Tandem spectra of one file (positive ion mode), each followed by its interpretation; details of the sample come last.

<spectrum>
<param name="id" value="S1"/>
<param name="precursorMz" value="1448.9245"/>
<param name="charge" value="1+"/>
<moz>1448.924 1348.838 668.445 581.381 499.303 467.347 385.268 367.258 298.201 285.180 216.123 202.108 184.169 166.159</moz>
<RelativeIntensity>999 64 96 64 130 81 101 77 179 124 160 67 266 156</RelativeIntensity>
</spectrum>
Unknown. tR 3.8 min. Collision energy 30.

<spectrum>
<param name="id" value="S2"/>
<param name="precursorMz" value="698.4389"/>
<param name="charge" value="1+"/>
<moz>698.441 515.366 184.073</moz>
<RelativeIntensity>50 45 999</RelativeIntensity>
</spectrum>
The ion is C35H66NNaO9P+. This ion alone may not settle the call. tR 3.8 min. Collision energy 30.

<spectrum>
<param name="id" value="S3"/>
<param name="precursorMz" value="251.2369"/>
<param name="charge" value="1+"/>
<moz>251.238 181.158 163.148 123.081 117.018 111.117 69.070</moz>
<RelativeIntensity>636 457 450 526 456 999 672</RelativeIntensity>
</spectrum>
The ion is C17H31O+. tR 3.8 min. Collision energy 30.
Peaks:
69.070 = C5H9+
111.117 = C8H15+
123.081 = C8H11O+
163.148 = C12H19+ (C5H12O lost)
181.158 = C12H21O+ (C5H10 lost)
251.238 = C17H31O+ (precursor)

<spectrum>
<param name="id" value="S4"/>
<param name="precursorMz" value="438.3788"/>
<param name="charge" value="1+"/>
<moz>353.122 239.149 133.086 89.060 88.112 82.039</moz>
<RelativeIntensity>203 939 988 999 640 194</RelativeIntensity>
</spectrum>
The ion is C23H52NO6+. tR 3.9 min. Collision energy 30.
Peaks:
239.149 = C10H23O6+

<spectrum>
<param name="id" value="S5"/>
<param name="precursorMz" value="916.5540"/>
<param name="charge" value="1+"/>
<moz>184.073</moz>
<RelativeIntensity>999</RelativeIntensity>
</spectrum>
Not annotated. tR 3.9 min. Collision energy 30.

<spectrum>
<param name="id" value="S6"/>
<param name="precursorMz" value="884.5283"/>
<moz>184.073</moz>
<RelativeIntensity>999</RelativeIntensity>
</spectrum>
Not annotated. tR 3.9 min. Collision energy 30.

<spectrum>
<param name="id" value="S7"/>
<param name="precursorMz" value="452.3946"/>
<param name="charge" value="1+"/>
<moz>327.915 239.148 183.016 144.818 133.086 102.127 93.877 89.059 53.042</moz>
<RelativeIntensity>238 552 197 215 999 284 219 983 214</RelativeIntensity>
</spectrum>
The ion is C24H54NO6+. tR 3.9 min. Collision energy 30.
Peaks:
239.148 = C10H23O6+

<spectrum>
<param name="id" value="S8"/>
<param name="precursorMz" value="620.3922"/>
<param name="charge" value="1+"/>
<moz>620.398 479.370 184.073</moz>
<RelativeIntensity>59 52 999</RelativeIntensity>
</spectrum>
The ion is C31H59NO9P+. tR 3.9 min. Collision energy 30.
Peaks:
184.073 = C5H15NO4P+
620.398 = C31H59NO9P+ (precursor)

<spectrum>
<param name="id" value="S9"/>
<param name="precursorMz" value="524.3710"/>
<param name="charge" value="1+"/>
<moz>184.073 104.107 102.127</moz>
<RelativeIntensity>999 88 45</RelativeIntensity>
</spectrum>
The ion is C26H55NO7P+. tR 3.9 min. Collision energy 30.
Peaks:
102.127 = C6H16N+
104.107 = C5H14NO+
184.073 = C5H15NO4P+

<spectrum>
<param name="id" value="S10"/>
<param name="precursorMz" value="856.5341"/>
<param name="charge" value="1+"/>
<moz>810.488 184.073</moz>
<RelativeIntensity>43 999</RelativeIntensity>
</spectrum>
Unassigned. tR 3.9 min. Collision energy 30.

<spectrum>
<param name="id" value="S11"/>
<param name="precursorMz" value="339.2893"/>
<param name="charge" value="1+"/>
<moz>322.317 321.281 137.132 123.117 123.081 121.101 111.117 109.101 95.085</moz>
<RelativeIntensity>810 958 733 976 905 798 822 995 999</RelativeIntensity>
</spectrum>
The ion is C21H39O3+. Possibly formed in the source. tR 3.9 min. Collision energy 30.
Peaks:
95.085 = C7H11+
109.101 = C8H13+
111.117 = C8H15+
121.101 = C9H13+
123.081 = C8H11O+
123.117 = C9H15+
137.132 = C10H17+

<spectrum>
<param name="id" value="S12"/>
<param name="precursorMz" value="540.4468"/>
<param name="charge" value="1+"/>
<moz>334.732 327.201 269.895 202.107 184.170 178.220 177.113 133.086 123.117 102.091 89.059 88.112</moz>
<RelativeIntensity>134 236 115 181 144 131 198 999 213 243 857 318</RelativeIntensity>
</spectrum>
The ion is C28H62NO8+. Likely class: Organooxygen compounds. tR 3.9 min. Collision energy 30.
Peaks:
123.117 = C9H15+
184.170 = C11H22NO+
202.107 = C9H16NO4+
327.201 = C14H31O8+

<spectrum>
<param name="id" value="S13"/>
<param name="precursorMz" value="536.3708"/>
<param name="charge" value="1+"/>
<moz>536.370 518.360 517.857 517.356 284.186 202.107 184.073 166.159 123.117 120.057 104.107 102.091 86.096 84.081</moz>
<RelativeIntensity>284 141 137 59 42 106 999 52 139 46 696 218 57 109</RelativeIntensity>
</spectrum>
LPC 19:1, C27H54NO7P, [M+H]+; lysophosphatidylcholine by its class-specific fragments. tR 3.9 min. Collision energy 30.
Peaks:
84.081 = C5H10N+
86.096 = C5H12N+
102.091 = C5H12NO+
104.107 = C5H14NO+
123.117 = C9H15+
166.159 = C11H20N+
184.073 = C5H15NO4P+
202.107 = C9H16NO4+
284.186 = C15H26NO4+
518.360 = C27H53NO6P+ (H2O lost)
536.370 = C27H55NO7P+ (precursor)

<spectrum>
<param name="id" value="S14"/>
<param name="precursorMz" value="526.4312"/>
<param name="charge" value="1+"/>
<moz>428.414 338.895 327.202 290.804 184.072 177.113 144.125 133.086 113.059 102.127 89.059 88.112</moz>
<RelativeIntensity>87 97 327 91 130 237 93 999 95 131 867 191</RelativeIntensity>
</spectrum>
C27H60NO8+; most likely C27H56O8 as [M+NH4]+. No structure assigned. tR 3.9 min. Collision energy 30.
Ranked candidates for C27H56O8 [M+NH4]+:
CCCCCCCCCCCCCOCCOCCOCCOCCOCCOCCOCCO (19%)
CCCCCCCCCCCC(C)OCCOCCOCCOCCOCCOCCOCCO (in silico) (10%)
other (71%)
Peaks:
113.059 = C6H9O2+
184.072 = C9H12O4+•

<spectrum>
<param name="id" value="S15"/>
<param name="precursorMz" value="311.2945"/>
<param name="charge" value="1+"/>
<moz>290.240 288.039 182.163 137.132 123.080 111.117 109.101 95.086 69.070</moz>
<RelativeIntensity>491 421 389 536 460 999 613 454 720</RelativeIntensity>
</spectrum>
The ion is C20H39O2+. tR 3.9 min. Collision energy 30.
Peaks:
69.070 = C5H9+
95.086 = C7H11+
109.101 = C8H13+
111.117 = C8H15+
123.080 = C8H11O+
137.132 = C10H17+

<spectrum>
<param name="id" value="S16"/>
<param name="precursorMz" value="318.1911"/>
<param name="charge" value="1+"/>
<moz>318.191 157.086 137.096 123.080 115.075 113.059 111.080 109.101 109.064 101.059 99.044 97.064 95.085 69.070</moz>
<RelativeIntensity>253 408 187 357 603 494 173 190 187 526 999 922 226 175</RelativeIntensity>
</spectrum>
The ion is C15H28NO6+. tR 3.9 min. Collision energy 30.
Peaks:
69.070 = C5H9+
95.085 = C7H11+
97.064 = C6H9O+
99.044 = C5H7O2+
101.059 = C5H9O2+
109.064 = C7H9O+
109.101 = C8H13+
111.080 = C7H11O+
113.059 = C6H9O2+
115.075 = C6H11O2+
123.080 = C8H11O+
137.096 = C9H13O+
157.086 = C8H13O3+
318.191 = C15H28NO6+ (precursor)

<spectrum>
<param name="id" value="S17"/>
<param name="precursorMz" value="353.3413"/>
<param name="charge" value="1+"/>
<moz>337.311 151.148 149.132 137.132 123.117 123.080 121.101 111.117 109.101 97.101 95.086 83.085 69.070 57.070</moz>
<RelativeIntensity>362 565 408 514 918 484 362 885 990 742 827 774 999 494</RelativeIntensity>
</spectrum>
C23H45O2+; most likely C23H44O2 as [M+H]+. No structure assigned. tR 3.9 min. Collision energy 30.
Peaks:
57.070 = C4H9+
69.070 = C5H9+
83.085 = C6H11+
95.086 = C7H11+
97.101 = C7H13+
109.101 = C8H13+
111.117 = C8H15+
121.101 = C9H13+
123.080 = C8H11O+
123.117 = C9H15+
137.132 = C10H17+
149.132 = C11H17+
151.148 = C11H19+

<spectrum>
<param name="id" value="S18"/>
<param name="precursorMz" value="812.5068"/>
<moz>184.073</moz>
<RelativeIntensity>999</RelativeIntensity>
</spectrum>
Not annotated. tR 3.9 min. Collision energy 30.

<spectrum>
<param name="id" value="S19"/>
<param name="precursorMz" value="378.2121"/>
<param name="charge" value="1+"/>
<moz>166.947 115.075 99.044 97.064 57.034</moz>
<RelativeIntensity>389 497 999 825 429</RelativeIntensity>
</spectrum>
Tentative composition C17H32NO8+. tR 4.0 min. Collision energy 30.
Peaks:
57.034 = C3H5O+
97.064 = C6H9O+
99.044 = C5H7O2+
115.075 = C6H11O2+

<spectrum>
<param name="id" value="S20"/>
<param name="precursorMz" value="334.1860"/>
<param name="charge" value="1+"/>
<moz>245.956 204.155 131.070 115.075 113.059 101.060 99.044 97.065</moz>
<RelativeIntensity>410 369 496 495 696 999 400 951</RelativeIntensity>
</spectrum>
The ion is C15H28NO7+. tR 4.0 min. Collision energy 30.
Peaks:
97.065 = C6H9O+
99.044 = C5H7O2+
101.060 = C5H9O2+
113.059 = C6H9O2+
115.075 = C6H11O2+
131.070 = C6H11O3+

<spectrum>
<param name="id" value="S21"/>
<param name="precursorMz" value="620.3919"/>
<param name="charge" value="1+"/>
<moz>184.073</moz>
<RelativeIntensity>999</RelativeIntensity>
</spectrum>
The ion is C31H59NO9P+. Likely class: Glycerophospholipids. tR 4.0 min. Collision energy 30.
Peaks:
184.073 = C5H15NO4P+

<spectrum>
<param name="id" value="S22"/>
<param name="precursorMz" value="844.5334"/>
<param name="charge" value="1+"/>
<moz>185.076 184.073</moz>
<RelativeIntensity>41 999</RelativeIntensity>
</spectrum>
No annotation. tR 4.0 min. Collision energy 30.

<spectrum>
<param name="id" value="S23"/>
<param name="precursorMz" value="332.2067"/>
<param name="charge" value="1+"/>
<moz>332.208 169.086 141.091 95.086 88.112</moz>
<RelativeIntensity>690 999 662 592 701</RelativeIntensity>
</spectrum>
The ion is C16H30NO6+. tR 4.0 min. Collision energy 30.
Peaks:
88.112 = C5H14N+
95.086 = C7H11+
141.091 = C8H13O2+
169.086 = C9H13O3+
332.208 = C16H30NO6+ (precursor)

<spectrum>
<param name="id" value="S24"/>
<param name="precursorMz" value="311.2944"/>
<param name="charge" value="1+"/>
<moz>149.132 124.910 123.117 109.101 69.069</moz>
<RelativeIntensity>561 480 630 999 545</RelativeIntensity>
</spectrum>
The ion is C20H39O2+. tR 4.0 min. Collision energy 30.
Ranked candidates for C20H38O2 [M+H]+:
CCC(C)(O)CCC1C(C)(O)CCC2C(C)(C)CCCC21C (26%)
CCC(C)(O)CCC1C(C)CC(O)C2C(C)(C)CCCC12C (5%)
other (69%)
Peaks:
69.069 = C5H9+
109.101 = C8H13+
123.117 = C9H15+
149.132 = C11H17+

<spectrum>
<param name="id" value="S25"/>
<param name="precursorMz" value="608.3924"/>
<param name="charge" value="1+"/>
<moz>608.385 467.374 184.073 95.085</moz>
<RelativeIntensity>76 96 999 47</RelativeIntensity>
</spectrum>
The ion is C30H59NO9P+. Likely class: Glycerophospholipids. tR 4.0 min. Collision energy 30.
Peaks:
95.085 = C7H11+
184.073 = C5H15NO4P+
608.385 = C30H59NO9P+ (precursor)

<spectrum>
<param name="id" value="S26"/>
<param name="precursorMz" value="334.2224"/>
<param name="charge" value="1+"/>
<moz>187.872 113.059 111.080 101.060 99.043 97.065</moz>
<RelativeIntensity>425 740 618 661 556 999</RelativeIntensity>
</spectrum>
The ion is C16H32NO6+. tR 4.0 min. Collision energy 30.
Peaks:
97.065 = C6H9O+
99.043 = C5H7O2+
101.060 = C5H9O2+
111.080 = C7H11O+
113.059 = C6H9O2+

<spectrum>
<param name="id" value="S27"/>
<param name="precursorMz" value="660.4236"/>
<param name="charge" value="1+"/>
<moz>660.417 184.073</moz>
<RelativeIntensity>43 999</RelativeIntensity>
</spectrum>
No confident match or formula. tR 4.0 min. Collision energy 30.

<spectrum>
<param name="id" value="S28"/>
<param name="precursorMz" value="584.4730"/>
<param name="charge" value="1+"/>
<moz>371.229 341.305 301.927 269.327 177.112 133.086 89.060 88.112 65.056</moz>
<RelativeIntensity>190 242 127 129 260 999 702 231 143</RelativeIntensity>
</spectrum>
The ion is C30H66NO9+. tR 4.1 min. Collision energy 30.
Peaks:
89.060 = C4H9O2+
133.086 = C6H13O3+
177.112 = C8H17O4+

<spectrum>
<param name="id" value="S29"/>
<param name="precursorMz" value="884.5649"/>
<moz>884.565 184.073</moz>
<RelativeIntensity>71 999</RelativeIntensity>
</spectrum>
No confident match or formula. tR 4.1 min. Collision energy 30.

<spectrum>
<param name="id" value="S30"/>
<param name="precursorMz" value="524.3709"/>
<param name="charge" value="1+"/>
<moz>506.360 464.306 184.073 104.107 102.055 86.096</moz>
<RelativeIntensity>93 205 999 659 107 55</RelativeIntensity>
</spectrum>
LPC 18:0, C26H54NO7P, [M+H]+; lysophosphatidylcholine by its class-specific fragments. The spectrum gives chain length, not branching or attachment site. tR 4.1 min. Collision energy 30.
Peaks:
86.096 = C5H12N+
102.055 = C4H8NO2+
104.107 = C5H14NO+
184.073 = C5H15NO4P+
506.360 = C26H53NO6P+ (H2O lost)

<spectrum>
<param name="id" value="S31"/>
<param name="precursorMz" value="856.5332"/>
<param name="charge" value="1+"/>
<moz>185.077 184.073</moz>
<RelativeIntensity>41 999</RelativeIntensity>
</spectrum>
Unknown. tR 4.1 min. Collision energy 30.

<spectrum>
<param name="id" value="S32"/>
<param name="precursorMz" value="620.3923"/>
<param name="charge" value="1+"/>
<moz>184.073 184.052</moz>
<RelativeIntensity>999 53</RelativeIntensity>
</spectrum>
The ion is C31H59NO9P+. Likely class: Glycerophospholipids. tR 4.1 min. Collision energy 30.
Peaks:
184.073 = C5H15NO4P+

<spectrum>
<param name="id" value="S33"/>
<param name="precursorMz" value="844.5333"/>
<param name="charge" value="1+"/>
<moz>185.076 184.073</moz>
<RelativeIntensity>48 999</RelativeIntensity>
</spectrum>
Unassigned. tR 4.1 min. Collision energy 30.

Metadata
Acquired on: Thermo Orbitrap ID-X Tribrid
Method: positive mode lipidomics, C18
Run type: pooled QC
Sample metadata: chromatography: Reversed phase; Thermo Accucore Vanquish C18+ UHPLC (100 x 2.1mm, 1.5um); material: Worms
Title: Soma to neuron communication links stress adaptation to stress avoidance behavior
